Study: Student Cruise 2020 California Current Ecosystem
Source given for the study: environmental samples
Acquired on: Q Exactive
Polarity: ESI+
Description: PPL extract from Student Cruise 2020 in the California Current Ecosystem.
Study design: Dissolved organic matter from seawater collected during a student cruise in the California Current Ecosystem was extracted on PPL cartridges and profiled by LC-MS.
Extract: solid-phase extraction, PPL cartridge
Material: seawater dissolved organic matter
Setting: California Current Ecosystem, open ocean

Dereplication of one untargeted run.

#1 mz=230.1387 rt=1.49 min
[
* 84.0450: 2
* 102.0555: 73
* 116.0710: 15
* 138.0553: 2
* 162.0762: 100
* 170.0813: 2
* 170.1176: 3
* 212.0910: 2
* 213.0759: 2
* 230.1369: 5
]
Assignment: Likely formula C11H19NO4 ([M+H]+, ion C11H20NO4+). (p = 0.90)

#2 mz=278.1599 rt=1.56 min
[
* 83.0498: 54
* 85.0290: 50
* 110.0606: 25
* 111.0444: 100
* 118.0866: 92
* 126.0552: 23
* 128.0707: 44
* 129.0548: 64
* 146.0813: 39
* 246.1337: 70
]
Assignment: Fragment formulas: 118.0866 C5H12NO2+, 111.0444 C6H7O2+. Likely formula C12H23NO6 ([M+H]+, ion C12H24NO6+). (p = 0.95)

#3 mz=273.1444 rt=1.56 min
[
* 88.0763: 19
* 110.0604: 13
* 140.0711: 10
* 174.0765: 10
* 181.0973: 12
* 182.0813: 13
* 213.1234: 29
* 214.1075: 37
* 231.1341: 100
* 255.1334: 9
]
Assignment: Composition C12H21N2O5+; not identified further. (p = 0.99)

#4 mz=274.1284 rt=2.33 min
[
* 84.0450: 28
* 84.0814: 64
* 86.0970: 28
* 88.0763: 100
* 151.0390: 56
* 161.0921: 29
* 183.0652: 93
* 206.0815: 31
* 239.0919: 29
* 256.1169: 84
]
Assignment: Peaks explained: 183.0652 C9H11O4+, 88.0763 C4H10NO+, 84.0814 C5H10N+. Composition C12H20NO6+; not identified further. (p = 0.98)

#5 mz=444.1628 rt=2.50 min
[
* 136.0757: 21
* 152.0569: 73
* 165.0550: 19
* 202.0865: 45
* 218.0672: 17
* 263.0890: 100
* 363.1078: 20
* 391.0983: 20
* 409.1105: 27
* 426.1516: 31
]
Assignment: Likely formula C19H21N7O6 ([M+H]+, ion C19H22N7O6+). (p = 0.93)

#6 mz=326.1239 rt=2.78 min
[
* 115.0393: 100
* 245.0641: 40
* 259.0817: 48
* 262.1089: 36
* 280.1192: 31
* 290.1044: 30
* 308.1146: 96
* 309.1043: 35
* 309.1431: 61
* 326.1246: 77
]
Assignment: Likely formula C15H19NO7 ([M+H]+, ion C15H20NO7+). (p = 0.94).
Possible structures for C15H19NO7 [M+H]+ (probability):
  O=C(O)CCCC(NC(Cc1ccc(O)cc1)C(=O)O)C(=O)O (16%)
  other (84%)

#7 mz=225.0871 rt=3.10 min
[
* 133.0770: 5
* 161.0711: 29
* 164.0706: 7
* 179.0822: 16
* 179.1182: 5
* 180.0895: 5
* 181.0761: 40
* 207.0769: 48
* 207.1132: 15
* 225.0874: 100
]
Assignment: Fragments: 207.0769 C10H11N2O3+, 161.0711 C9H9N2O+. Likely formula C10H12N2O4 ([M+H]+, ion C10H13N2O4+). (p = 0.93)

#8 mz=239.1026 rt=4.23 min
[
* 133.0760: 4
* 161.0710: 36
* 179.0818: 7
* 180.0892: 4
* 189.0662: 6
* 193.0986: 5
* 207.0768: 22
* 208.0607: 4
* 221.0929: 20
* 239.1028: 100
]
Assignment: Main product ions: 221.0929 C11H13N2O3+, 207.0768 C10H11N2O3+, 179.0818 C9H11N2O2+, 161.0710 C9H9N2O+. Likely formula C11H14N2O4 ([M+H]+, ion C11H15N2O4+). (p = 0.98).
Possible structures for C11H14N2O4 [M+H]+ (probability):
  3-[5-(3-methoxy-3-oxopropyl)pyrazin-2-yl]propanoic acid, COC(=O)CCc1cnc(CCC(=O)O)cn1 (17%)
  other (83%)
